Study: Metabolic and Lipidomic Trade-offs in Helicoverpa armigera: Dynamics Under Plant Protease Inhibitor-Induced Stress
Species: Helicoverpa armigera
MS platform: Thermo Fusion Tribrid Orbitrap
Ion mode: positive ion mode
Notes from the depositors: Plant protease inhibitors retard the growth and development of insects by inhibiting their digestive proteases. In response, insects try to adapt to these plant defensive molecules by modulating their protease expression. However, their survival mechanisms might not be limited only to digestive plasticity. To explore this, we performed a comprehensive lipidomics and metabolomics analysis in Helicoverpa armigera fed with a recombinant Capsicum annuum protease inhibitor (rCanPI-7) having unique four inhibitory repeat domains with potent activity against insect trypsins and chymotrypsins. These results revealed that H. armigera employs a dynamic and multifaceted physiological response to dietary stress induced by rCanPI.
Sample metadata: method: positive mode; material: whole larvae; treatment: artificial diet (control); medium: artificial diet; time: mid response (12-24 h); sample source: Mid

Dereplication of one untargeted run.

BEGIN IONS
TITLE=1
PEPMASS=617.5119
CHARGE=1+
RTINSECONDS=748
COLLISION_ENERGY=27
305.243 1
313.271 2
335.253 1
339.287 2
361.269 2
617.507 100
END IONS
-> Ion formula C37H70NaO5+; adduct and structure open. Likely class: Glycerolipids. Confidence 1.00.
Peak assignments: 305.243 C18H34NaO2+; 313.271 C19H37O3+; 335.253 C19H36NaO3+; 339.287 C21H39O3+; 361.269 C21H38NaO3+; 617.507 precursor

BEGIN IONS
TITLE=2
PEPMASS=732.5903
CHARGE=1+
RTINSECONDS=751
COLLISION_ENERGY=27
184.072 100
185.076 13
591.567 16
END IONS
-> Ion formula C41H83NO7P+; adduct and structure open. Likely class: Glycerophospholipids. Confidence 0.99.
Peak assignments: 184.072 C5H15NO4P+; 591.567 C39H75O3+ loss of C2H8NO4P

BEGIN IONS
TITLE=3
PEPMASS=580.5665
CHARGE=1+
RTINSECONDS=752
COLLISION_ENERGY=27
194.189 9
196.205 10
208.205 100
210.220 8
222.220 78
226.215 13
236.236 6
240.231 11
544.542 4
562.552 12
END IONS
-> Ion formula C37H74NO3+; adduct and structure open. Likely class: Sphingolipids. Confidence 1.00.
Peak assignments: 194.189 C13H24N+; 196.205 C13H26N+; 208.205 C14H26N+; 210.220 C14H28N+; 222.220 C15H28N+; 226.215 C14H28NO+; 236.236 C16H30N+; 240.231 C15H30NO+; 544.542 C37H70NO+ loss of 2 H2O; 562.552 C37H72NO2+ loss of H2O

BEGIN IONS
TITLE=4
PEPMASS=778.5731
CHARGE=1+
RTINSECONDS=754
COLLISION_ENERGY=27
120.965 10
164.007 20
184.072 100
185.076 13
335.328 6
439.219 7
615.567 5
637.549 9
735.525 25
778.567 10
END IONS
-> Ion formula C43H82NNaO7P+; adduct and structure open. Another ion of the same compound would help confirm this. Confidence 0.91.
Peak assignments: 164.007 C2H8NNaO4P+; 335.328 C23H43O+; 439.219 C21H37NaO6P+; 637.549 C41H74NaO3+ loss of C2H8NO4P; 735.525 C41H77NaO7P+ loss of C2H5N; 778.567 precursor

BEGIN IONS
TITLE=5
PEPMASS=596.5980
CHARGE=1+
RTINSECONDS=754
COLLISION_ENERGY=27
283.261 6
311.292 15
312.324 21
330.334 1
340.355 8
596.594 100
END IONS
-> Ion formula C38H78NO3+; adduct and structure open. Likely class: Fatty Acyls. Confidence 1.00.
Peak assignments: 283.261 C18H35O2+; 311.292 C20H39O2+; 312.324 C20H42NO+; 330.334 C20H44NO2+; 340.355 C22H46NO+; 596.594 precursor

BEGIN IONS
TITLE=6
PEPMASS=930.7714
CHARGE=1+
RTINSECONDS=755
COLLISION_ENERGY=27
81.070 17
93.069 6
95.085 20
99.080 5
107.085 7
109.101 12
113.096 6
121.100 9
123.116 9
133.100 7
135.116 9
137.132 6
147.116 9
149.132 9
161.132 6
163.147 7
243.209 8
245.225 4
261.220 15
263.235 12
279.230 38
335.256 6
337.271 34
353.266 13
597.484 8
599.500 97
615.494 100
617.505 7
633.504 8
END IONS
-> Ion formula probably C57H104NO8+.
Peak assignments: 81.070 C6H9+; 93.069 C7H9+; 95.085 C7H11+; 99.080 C6H11O+; 107.085 C8H11+; 109.101 C8H13+; 113.096 C7H13O+; 121.100 C9H13+; 123.116 C9H15+; 133.100 C10H13+; 135.116 C10H15+; 137.132 C10H17+; 147.116 C11H15+; 149.132 C11H17+; 161.132 C12H17+; 163.147 C12H19+; 243.209 C18H27+; 245.225 C18H29+; 261.220 C18H29O+; 263.235 C18H31O+; 279.230 C18H31O2+; 335.256 C21H35O3+; 337.271 C21H37O3+; 353.266 C21H37O4+; 597.484 C39H65O4+; 599.500 C39H67O4+; 615.494 C39H67O5+; 633.504 C39H69O6+

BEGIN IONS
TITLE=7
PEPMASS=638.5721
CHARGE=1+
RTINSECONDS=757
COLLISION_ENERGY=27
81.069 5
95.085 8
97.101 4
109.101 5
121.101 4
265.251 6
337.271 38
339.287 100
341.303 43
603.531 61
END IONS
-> DG 36:2, C39H72O5, [M+NH4]+; diacylglycerol by its class-specific fragments.
Peak assignments: 81.069 C6H9+; 95.085 C7H11+; 97.101 C7H13+; 109.101 C8H13+; 121.101 C9H13+; 265.251 C18H33O+; 337.271 C21H37O3+; 339.287 C21H39O3+; 341.303 C21H41O3+; 603.531 C39H71O4+ loss of H2O + NH3

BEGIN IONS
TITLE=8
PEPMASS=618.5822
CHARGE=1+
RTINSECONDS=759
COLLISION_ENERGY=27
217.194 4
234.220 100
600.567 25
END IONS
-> Ion formula C40H76NO3+; adduct and structure open. Likely class: Sphingolipids. Confidence 1.00.
Peak assignments: 217.194 C16H25+; 234.220 C16H28N+; 600.567 C40H74NO2+ loss of H2O

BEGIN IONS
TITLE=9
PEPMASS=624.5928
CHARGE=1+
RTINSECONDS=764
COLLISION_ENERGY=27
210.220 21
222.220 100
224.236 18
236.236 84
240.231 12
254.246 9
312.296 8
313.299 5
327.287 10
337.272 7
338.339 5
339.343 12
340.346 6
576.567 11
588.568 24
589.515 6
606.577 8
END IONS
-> Ion formula C39H78NO4+; adduct and structure open. Confidence 0.99.
Peak assignments: 210.220 C14H28N+; 222.220 C15H28N+; 224.236 C15H30N+; 236.236 C16H30N+; 240.231 C15H30NO+; 254.246 C16H32NO+; 327.287 C20H39O3+; 337.272 C21H37O3+; 338.339 C22H44NO+; 576.567 C38H74NO2+ loss of CH4O2; 588.568 C39H74NO2+ loss of 2 H2O; 606.577 C39H76NO3+ loss of H2O

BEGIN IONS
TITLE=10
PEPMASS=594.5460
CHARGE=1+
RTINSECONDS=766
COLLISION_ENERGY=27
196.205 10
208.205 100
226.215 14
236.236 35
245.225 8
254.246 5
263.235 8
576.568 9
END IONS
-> Ion formula C37H72NO4+; adduct and structure open. Likely class: Fatty Acyls. Confidence 0.99.
Peak assignments: 196.205 C13H26N+; 208.205 C14H26N+; 226.215 C14H28NO+; 236.236 C16H30N+; 245.225 C18H29+; 254.246 C16H32NO+; 263.235 C18H31O+

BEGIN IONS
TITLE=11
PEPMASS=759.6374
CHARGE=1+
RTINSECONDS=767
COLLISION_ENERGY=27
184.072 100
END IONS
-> C43H88N2O6P+; most likely C43H87N2O6P as [M+H]+. No structure assigned. Likely class: Sphingolipids. Confidence 0.99.
Peak assignments: 184.072 C5H15NO4P+

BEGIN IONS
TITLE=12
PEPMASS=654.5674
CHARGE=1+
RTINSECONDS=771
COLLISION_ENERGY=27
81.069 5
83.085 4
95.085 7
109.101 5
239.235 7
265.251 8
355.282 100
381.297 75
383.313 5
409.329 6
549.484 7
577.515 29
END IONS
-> C39H76NO6+; most likely C39H72O6 as [M+NH4]+. No structure assigned. Likely class: Glycerolipids. Confidence 0.96.
Peak assignments: 81.069 C6H9+; 83.085 C6H11+; 95.085 C7H11+; 109.101 C8H13+; 239.235 C16H31O+; 265.251 C18H33O+; 355.282 C21H39O4+; 381.297 C23H41O4+; 383.313 C23H43O4+; 409.329 C25H45O4+; 549.484 C35H65O4+ loss of C4H11NO2; 577.515 C37H69O4+ loss of C2H7NO2

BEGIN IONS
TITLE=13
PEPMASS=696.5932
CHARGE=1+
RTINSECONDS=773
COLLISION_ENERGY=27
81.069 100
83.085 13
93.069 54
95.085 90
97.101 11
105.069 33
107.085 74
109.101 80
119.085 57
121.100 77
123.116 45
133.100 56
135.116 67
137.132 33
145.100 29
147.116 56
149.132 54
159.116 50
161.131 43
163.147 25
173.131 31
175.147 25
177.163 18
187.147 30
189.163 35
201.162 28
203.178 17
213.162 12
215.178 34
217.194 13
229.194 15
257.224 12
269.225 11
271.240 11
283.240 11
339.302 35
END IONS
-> Best formula C45H74O4 as [M+NH4]+; not identified further.
Peak assignments: 81.069 C6H9+; 83.085 C6H11+; 93.069 C7H9+; 95.085 C7H11+; 97.101 C7H13+; 105.069 C8H9+; 107.085 C8H11+; 109.101 C8H13+; 119.085 C9H11+; 121.100 C9H13+; 123.116 C9H15+; 133.100 C10H13+; 135.116 C10H15+; 137.132 C10H17+; 145.100 C11H13+; 147.116 C11H15+; 149.132 C11H17+; 159.116 C12H15+; 161.131 C12H17+; 163.147 C12H19+; 173.131 C13H17+; 175.147 C13H19+; 177.163 C13H21+; 187.147 C14H19+; 189.163 C14H21+; 201.162 C15H21+; 203.178 C15H23+; 213.162 C16H21+; 215.178 C16H23+; 217.194 C16H25+; 229.194 C17H25+; 257.224 C19H29+; 269.225 C20H29+; 271.240 C20H31+; 283.240 C21H31+; 339.302 C25H39+

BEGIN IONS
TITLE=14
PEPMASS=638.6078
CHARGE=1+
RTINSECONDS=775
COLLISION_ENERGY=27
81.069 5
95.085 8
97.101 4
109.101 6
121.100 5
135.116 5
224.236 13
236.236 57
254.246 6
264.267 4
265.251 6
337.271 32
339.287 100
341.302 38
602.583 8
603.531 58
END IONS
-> Ion formula C40H80NO4+; adduct and structure open. Confidence 0.98.
Peak assignments: 81.069 C6H9+; 95.085 C7H11+; 97.101 C7H13+; 109.101 C8H13+; 121.100 C9H13+; 135.116 C10H15+; 224.236 C15H30N+; 236.236 C16H30N+; 254.246 C16H32NO+; 264.267 C18H34N+; 265.251 C18H33O+; 337.271 C21H37O3+; 339.287 C21H39O3+; 341.302 C21H41O3+; 602.583 C40H76NO2+ loss of 2 H2O

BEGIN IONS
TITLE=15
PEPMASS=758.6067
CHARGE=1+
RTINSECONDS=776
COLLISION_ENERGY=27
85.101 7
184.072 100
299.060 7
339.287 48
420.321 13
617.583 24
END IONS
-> Ion formula C43H85NO7P+; adduct and structure open. Likely class: Glycerophospholipids. Confidence 0.98.
Peak assignments: 85.101 C6H13+; 184.072 C5H15NO4P+; 339.287 C21H39O3+; 420.321 C22H47NO4P+; 617.583 C41H77O3+ loss of C2H8NO4P

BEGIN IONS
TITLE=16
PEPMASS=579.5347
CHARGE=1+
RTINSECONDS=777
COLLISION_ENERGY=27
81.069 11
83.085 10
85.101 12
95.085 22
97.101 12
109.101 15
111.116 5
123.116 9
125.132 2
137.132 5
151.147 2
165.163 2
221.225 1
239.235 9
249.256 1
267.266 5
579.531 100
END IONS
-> Ion formula C37H71O4+; adduct and structure open. Confidence 0.99.
Peak assignments: 81.069 C6H9+; 83.085 C6H11+; 85.101 C6H13+; 95.085 C7H11+; 97.101 C7H13+; 109.101 C8H13+; 111.116 C8H15+; 123.116 C9H15+; 125.132 C9H17+; 137.132 C10H17+; 151.147 C11H19+; 165.163 C12H21+; 221.225 C16H29+; 239.235 C16H31O+; 249.256 C18H33+; 267.266 C18H35O+; 579.531 precursor

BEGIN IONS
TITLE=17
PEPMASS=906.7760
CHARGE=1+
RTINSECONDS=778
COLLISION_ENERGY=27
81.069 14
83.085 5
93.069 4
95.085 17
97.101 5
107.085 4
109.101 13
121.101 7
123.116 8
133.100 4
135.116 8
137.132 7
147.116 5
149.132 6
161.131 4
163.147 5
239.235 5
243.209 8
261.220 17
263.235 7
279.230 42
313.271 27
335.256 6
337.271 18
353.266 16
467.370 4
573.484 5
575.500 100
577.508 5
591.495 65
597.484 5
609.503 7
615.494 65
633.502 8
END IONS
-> Ion formula probably C55H104NO8+.
Peak assignments: 81.069 C6H9+; 83.085 C6H11+; 93.069 C7H9+; 95.085 C7H11+; 97.101 C7H13+; 107.085 C8H11+; 109.101 C8H13+; 121.101 C9H13+; 123.116 C9H15+; 133.100 C10H13+; 135.116 C10H15+; 137.132 C10H17+; 147.116 C11H15+; 149.132 C11H17+; 161.131 C12H17+; 163.147 C12H19+; 239.235 C16H31O+; 243.209 C18H27+; 261.220 C18H29O+; 263.235 C18H31O+; 279.230 C18H31O2+; 313.271 C19H37O3+; 335.256 C21H35O3+; 337.271 C21H37O3+; 353.266 C21H37O4+; 467.370 C28H51O5+; 573.484 C37H65O4+; 575.500 C37H67O4+; 591.495 C37H67O5+

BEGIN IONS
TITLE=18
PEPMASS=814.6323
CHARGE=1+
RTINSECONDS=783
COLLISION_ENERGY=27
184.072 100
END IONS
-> C46H89NO8P+; most likely C46H88NO8P as [M+H]+. No structure assigned. Confidence 0.95.
Peak assignments: 184.072 C5H15NO4P+
